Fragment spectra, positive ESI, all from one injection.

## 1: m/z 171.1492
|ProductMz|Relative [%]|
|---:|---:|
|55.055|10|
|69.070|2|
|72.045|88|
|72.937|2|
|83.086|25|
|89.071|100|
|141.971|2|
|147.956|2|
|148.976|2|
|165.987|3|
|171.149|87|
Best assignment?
Likely formula C9H18N2O ([M+H]+, ion C9H19N2O+). Retention 116 s.
Possible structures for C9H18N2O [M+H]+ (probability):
  3-Cyclohexyl-1,1-dimethylurea, CN(C)C(=O)NC1CCCCC1 (28%)
  not listed (72%)
Assigned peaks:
  55.055 C4H7+
  72.045 C3H6NO+ (C6H13N lost)
  83.086 C6H11+ (C3H8N2O lost)
  89.071 C3H9N2O+ (C6H10 lost)
  171.149 C9H19N2O+ (precursor)

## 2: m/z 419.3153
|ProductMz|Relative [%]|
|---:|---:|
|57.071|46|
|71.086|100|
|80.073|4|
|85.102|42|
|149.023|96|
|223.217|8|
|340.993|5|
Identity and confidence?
Precursor ion composition C26H43O4+; no structure assigned. Retention 15 s.
Assigned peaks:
  57.071 C4H9+
  71.086 C5H11+
  85.102 C6H13+
  149.023 C8H5O3+

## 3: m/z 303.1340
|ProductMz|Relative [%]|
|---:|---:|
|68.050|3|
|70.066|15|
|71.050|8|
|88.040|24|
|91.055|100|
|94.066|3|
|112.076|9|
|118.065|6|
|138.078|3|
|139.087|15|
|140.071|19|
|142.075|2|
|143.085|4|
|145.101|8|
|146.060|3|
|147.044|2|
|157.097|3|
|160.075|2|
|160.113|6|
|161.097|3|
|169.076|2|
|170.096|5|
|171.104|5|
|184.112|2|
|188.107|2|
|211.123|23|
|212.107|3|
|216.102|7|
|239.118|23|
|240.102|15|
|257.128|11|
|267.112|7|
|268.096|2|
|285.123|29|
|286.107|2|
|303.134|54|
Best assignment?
The ion is C16H19N2O4+. Retention 303 s.
Assigned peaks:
  70.066 C4H8N+
  71.050 C4H7O+
  88.040 C3H6NO2+
  91.055 C7H7+
  112.076 C6H10NO+
  118.065 C8H8N+
  139.087 C7H11N2O+
  140.071 C7H10NO2+
  145.101 C11H13+
  160.113 C11H14N+
  170.096 C12H12N+
  211.123 C14H15N2+ (C2H4O4 lost)
  216.102 C13H14NO2+ (C3H5NO2 lost)
  239.118 C15H15N2O+ (CH2O2 + H2O lost)
  240.102 C15H14NO2+ (CH5NO2 lost)
  285.123 C16H17N2O3+ (H2O lost)
  303.134 C16H19N2O4+ (precursor)

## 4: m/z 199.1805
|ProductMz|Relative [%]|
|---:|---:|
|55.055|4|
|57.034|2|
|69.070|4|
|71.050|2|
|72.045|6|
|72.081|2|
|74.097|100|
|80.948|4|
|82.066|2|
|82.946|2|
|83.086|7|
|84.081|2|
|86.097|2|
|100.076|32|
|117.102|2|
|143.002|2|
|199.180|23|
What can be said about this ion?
Likely formula C11H22N2O ([M+H]+, ion C11H23N2O+). Retention 59 s.
Possible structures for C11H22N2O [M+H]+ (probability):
  3-cyclohexyl-1,1-diethylurea, CCN(CC)C(=O)NC1CCCCC1 (20%)
  not listed (80%)
Assigned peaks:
  72.045 C3H6NO+
  74.097 C4H12N+
  83.086 C6H11+
  100.076 C5H10NO+ (C6H13N lost)
  199.180 C11H23N2O+ (precursor)

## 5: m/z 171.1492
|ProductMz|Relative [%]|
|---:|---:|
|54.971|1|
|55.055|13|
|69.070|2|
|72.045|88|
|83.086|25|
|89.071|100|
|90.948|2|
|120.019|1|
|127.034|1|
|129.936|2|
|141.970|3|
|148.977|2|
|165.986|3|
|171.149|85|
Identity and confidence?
Likely formula C9H18N2O ([M+H]+, ion C9H19N2O+). Retention 148 s.
Possible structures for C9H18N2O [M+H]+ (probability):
  3-Cyclohexyl-1,1-dimethylurea, CN(C)C(=O)NC1CCCCC1 (28%)
  not listed (72%)
Assigned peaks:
  55.055 C4H7+
  72.045 C3H6NO+ (C6H13N lost)
  83.086 C6H11+ (C3H8N2O lost)
  89.071 C3H9N2O+ (C6H10 lost)
  171.149 C9H19N2O+ (precursor)

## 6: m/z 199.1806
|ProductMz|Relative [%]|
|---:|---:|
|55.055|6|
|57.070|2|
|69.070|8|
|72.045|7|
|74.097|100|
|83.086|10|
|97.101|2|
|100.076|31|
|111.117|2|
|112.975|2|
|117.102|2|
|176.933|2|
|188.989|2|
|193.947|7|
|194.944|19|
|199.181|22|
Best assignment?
Likely formula C11H22N2O ([M+H]+, ion C11H23N2O+). Likely class: Organic carbonic acids and derivatives. Retention 35 s.
Possible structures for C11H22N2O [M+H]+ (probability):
  3-cyclohexyl-1,1-diethylurea, CCN(CC)C(=O)NC1CCCCC1 (20%)
  not listed (80%)
Assigned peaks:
  55.055 C4H7+
  69.070 C5H9+
  72.045 C3H6NO+
  74.097 C4H12N+
  83.086 C6H11+
  100.076 C5H10NO+ (C6H13N lost)
  199.181 C11H23N2O+ (precursor)

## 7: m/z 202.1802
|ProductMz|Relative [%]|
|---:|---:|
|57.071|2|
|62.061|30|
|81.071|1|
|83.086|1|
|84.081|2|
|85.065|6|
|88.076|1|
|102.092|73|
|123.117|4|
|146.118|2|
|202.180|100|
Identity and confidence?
Putatively 4-Hydroxy-1-(2-hydroxyethyl)-2,2,6,6-tetramethylpiperidine (C11H23NO2, [M+H]+): CC1(C)CC(O)CC(C)(C)N1CCO. Retention 56 s.
Assigned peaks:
  62.061 C2H8NO+
  81.071 C6H9+
  83.086 C6H11+
  84.081 C5H10N+ tetrahydropyridinium (piperidine type)
  85.065 C5H9O+
  88.076 C4H10NO+
  102.092 C5H12NO+
  123.117 C9H15+ (C2H9NO2 lost)
  146.118 C7H16NO2+ (C4H8 lost)
  202.180 C11H24NO2+ (precursor)

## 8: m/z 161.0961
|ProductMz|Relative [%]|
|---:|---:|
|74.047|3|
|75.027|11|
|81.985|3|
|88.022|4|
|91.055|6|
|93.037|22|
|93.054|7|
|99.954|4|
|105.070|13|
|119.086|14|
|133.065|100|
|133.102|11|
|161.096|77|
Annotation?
The ion is C11H13O+. Retention 8 s.
Assigned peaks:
  91.055 C7H7+ (C4H6O lost)
  105.070 C8H9+ (C3H4O lost)
  119.086 C9H11+ (C2H2O lost)
  133.065 C9H9O+ (C2H4 lost)
  133.102 C10H13+ (CO lost)
  161.096 C11H13O+ (precursor)

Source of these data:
Organism: Oscillatoria acuminata PCC 6304
MS platform: Q Exactive HF
Sample: setting: shaking flask culture; material: culture supernatant; extract: solid phase extraction
Data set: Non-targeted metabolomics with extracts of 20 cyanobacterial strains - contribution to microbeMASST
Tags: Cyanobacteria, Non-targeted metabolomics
